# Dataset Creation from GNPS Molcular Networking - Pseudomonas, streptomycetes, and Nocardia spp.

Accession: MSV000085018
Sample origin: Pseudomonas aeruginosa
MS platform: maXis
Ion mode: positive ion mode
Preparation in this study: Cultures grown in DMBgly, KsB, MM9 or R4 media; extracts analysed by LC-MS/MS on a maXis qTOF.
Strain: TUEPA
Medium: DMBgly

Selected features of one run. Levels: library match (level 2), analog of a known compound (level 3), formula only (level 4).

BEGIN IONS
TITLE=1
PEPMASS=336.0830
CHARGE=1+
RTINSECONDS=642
336.0840 7 C15H18N3O2S2+ precursor
206.0306 23 C7H12NO2S2+
174.0391 4
173.0459 10
172.0428 100 C7H10NO2S+
165.0484 9 C8H9N2S+
132.0641 7
131.0605 87 C8H7N2+
128.0532 4 C6H10NS+
END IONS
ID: Ion formula probably C15H18N3O2S2+.

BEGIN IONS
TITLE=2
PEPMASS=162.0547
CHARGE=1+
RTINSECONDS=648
162.0553 18 C9H8NO2+ precursor
144.0439 16 C9H6NO+
121.0479 7
120.0446 100 C7H6NO+
118.0654 5 C8H8N+
116.0497 8 C8H6N+
92.0494 36 C6H6N+
65.0382 5 C5H5+
END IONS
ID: Composition C9H8NO2+; not identified further.

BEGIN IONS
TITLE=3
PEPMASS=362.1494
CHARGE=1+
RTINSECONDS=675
316.1450 9 C20H18N3O+
260.1276 10
259.1235 47 C18H15N2+
243.1133 12 C14H15N2O2+
217.0985 7
189.0742 12
188.0709 100 C11H10NO2+
175.0864 6 C10H11N2O+
174.0553 47 C10H8NO2+
171.0919 8 C11H11N2+
157.0761 5 C10H9N2+
146.0602 38 C9H8NO+
145.0841 6
144.0812 35 C10H10N+
144.0446 7 C9H6NO+
132.0811 10 C9H10N+
130.0649 12 C9H8N+
118.0651 6 C8H8N+
END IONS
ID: Ion C21H20N3O3+, likely [M+H]+ of C21H19N3O3; structure open.
Candidates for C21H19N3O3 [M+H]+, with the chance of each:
  Indole-3-acetyl-L-tryptophan, O=C(Cc1c[nH]c2ccccc12)NC(Cc1c[nH]c2ccccc12)C(=O)O (17%)
  O=C(CNC(Cc1c[nH]c2ccccc12)C(=O)O)c1c[nH]c2ccccc12 (in silico) (6%)
  other (77%)

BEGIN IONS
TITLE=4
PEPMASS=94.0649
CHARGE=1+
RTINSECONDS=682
94.0651 58 C6H8N+ precursor
92.0157 6
91.0145 21
84.0117 9
83.0143 5
82.0137 48
80.0355 5
78.0418 8
77.0386 100 C6H5+
71.0290 25
65.0386 16 C5H5+
62.0234 6
END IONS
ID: Composition C6H8N+; not identified further.

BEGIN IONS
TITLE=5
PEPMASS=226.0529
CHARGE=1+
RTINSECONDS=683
226.0535 8 C10H12NO3S+ precursor
208.0430 25 C10H10NO2S+
190.0325 9
184.0997 14
179.0358 7
178.0322 57 C9H8NOS+
154.0323 6 C7H8NOS+
137.0056 5 C7H5OS+
121.0479 8
120.0445 100 C7H6NO+
89.0055 6 C3H5OS+
END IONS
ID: Ion C10H12NO3S+, likely [M+H]+ of C10H11NO3S; structure open.
Candidates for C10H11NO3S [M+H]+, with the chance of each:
  OCC1N=C(c2ccccc2O)SC1O (in silico) (5%)
  Oc1ccccc1C1=NC(C(O)O)CS1 (in silico) (4%)
  OCC1(O)CSC(c2ccccc2O)=N1 (in silico) (3%)
  other (88%)

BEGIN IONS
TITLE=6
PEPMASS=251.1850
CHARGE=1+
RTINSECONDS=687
220.0123 4
178.0323 37
137.0065 6
133.0851 8 C6H13O3+
120.0450 7
101.0964 13 C6H13O+
89.0598 100 C4H9O2+
88.0394 22
83.0858 5 C6H11+
END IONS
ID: Ion C12H27O5+, likely [M+H]+ of C12H26O5; structure open. Class: Organooxygen compounds.
Candidates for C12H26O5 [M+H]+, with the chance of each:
  Tetraethyleneglycol monobutyl ether, CCCCOCCOCCOCCOCCO (12%)
  other (88%)

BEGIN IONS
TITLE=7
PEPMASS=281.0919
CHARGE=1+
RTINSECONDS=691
281.0923 54 C16H13N2O3+ precursor
264.0854 19
263.0819 100 C16H11N2O2+
239.0819 7 C14H11N2O2+
END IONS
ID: Ion C16H13N2O3+, likely [M+H]+ of C16H12N2O3; structure open.

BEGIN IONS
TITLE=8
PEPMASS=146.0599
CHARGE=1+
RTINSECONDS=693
124.0155 4
122.0193 6
119.0687 9
118.0653 100 C8H8N+
117.0577 19 C8H7N+•
92.0578 4
91.0542 64 C7H7+
END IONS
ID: Composition C9H8NO+; not identified further.

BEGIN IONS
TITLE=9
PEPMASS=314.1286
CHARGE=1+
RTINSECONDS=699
314.1294 26 C20H16N3O+ precursor
297.1217 20
296.1188 100 C20H14N3+
269.1075 7 C19H13N2+
256.1003 6
222.0219 14
END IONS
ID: Ion C20H16N3O+, likely [M+H]+ of C20H15N3O; structure open.
Candidates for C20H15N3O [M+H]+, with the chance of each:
  OC1CNc2c1c1c3ccccc3[nH]c1c1[nH]c3ccccc3c21 (in silico) (14%)
  other (86%)

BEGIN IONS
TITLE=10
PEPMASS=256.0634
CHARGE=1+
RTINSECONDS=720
238.0535 5 C11H12NO3S+
224.0378 12 C10H10NO3S+
220.0430 4 C11H10NO2S+
207.0305 9
206.0273 68 C10H8NO2S+
180.0284 4 C8H6NO4+
179.0354 12
178.0323 100 C9H8NOS+
120.0445 44 C7H6NO+
119.0162 10 C4H7O2S+
86.9900 19 C3H3OS+
58.9949 5 C2H3S+
END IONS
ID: Ion C11H14NO4S+, likely [M+H]+ of C11H13NO4S; structure open.

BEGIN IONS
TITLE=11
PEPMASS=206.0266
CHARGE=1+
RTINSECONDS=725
206.0270 59 C10H8NO2S+ precursor
190.0325 9
179.0364 10
178.0326 100 C9H8NOS+
172.0763 7
162.0251 9
150.0363 12
133.0523 6
125.9871 6
120.0451 36 C7H6NO+
86.9895 5 C3H3OS+
84.9599 38
70.9949 5 C3H3S+
58.9950 13 C2H3S+
END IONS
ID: Composition C10H8NO2S+; not identified further.
Candidates, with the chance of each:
  Dihydroaeruginoic acid, O=C(O)C1CSC(c2ccccc2O)=N1 as [M+H-H2O]+ (18%)
  2-(2-hydroxyphenyl)-1,3-thiazole-5-carbaldehyde, O=Cc1cnc(-c2ccccc2O)s1 as [M+H]+ (11%)
  O=Cc1csc(-c2ccccc2O)n1 as [M+H]+ (7%)
  other (64%)

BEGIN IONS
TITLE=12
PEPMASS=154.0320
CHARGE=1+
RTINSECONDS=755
152.0166 23
139.0009 6
138.0085 13
137.0057 100 C7H5OS+
125.0056 35 C6H5OS+
120.0446 8 C7H6NO+
109.0104 23 C6H5S+
105.0745 5
97.0110 20 C5H5S+
92.0258 5
87.9942 6
59.9902 4 CH2NS+
END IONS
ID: Composition C7H8NOS+; not identified further.

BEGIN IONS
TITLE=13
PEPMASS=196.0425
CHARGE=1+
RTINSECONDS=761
196.0429 24 C9H10NO2S+ precursor
178.0323 16 C9H8NOS+
162.0250 8
121.0479 10
120.0446 100 C7H6NO+
END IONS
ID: Composition C9H10NO2S+; not identified further.

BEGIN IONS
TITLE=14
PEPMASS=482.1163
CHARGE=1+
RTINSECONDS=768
482.1174 100 C27H20N3O4S+ precursor
464.1067 11 C27H18N3O3S+
436.1122 12 C26H18N3O2S+
350.0681 5
349.0646 32 C19H13N2O3S+
346.0755 13
345.0698 21 C20H13N2O2S+
336.0881 12
335.0850 48 C19H15N2O2S+
333.0693 16 C19H13N2O2S+
319.0544 5
309.0656 9
308.0616 45
306.0956 5
305.0926 23 C18H13N2O3+
289.0465 6
248.0199 4
233.1070 4 C16H13N2+
END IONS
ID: Ion C27H20N3O4S+, likely [M+H]+ of C27H19N3O4S; structure open.

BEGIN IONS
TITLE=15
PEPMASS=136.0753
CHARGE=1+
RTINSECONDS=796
121.0481 5
120.0445 100 C7H6NO+
119.0688 7
118.0651 74 C8H8N+
117.0574 15 C8H7N+•
94.0650 9 C6H8N+
92.0494 80 C6H6N+
91.0541 77 C7H7+
65.0384 18 C5H5+
END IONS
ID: Composition C8H10NO+; not identified further.

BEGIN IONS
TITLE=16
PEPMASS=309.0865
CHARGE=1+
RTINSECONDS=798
292.0799 22
291.0766 100 C17H11N2O3+
205.0435 6
190.0498 7 C10H8NO3+
190.0322 9
172.0397 7 C10H6NO2+
120.0446 15 C7H6NO+
END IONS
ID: Ion C17H13N2O4+, likely [M+H]+ of C17H12N2O4; structure open. Class: Benzene and substituted derivatives.
Candidates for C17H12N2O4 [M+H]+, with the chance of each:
  2-[(4-oxo-1H-quinoline-3-carbonyl)amino]benzoic acid, O=C(O)c1ccccc1NC(=O)c1c[nH]c2ccccc2c1=O (8%)
  N=c1oc2ccccc2cc1C(=O)Nc1ccccc1C(=O)O (in silico) (3%)
  other (89%)

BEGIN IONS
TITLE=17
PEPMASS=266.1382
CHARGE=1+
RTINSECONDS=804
230.1177 5 C14H16NO2+
208.0972 22 C11H14NO3+
191.0897 13
190.0865 100 C11H12NO2+
188.1071 25 C12H14NO+
173.0795 11
172.0759 85 C11H10NO+
146.0966 10 C10H12N+
144.0809 9 C10H10N+
132.0446 4 C8H6NO+
120.0443 4 C7H6NO+
111.0806 25 C7H11O+
END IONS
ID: Composition C14H20NO4+; not identified further. Class: Benzene and substituted derivatives.

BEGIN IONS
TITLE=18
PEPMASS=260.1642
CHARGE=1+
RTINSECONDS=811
260.1649 11 C16H22NO2+ precursor
243.1575 17
242.1543 100 C16H20NO+
159.0682 7
END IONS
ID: Ion C16H22NO2+, likely [M+H]+ of C16H21NO2; structure open. Class: Quinolines and derivatives.

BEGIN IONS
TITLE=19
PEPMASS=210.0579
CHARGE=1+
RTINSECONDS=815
210.0586 92 C10H12NO2S+ precursor
178.0324 9 C9H8NOS+
121.0479 9
120.0445 100 C7H6NO+
91.0212 41 C3H7OS+
75.0065 4
74.0140 4
73.0106 80 C3H5S+
57.0334 7
END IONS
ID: Neutral formula C10H11NO2S ([M+H]+); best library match Aerugine, SMILES OCC1CSC(c2ccccc2O)=N1. No standard was run, so an isomer is possible. Class: Benzenoids > Phenols.

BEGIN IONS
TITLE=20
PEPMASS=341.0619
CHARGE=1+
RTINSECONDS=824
341.0627 17 C14H17N2O4S2+ precursor
240.0142 6 C10H10NO2S2+
222.0234 5
222.0035 6 C10H8NOS2+
219.0585 11 C11H11N2OS+
208.0426 6 C10H10NO2S+
208.0243 5 C10H10NS2+
207.0308 11
206.0274 100 C10H8NO2S+
196.0431 14 C9H10NO2S+
190.0326 10
178.0329 10 C9H8NOS+
172.0430 29 C7H10NO2S+
146.0270 26 C5H8NO2S+
128.0530 36 C6H10NS+
100.0217 7 C4H6NS+
94.0647 5 C6H8N+
82.0648 5 C5H8N+
END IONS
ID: Ion C14H17N2O4S2+, likely [M+H]+ of C14H16N2O4S2; structure open. Class: Carboxylic acids and derivatives.
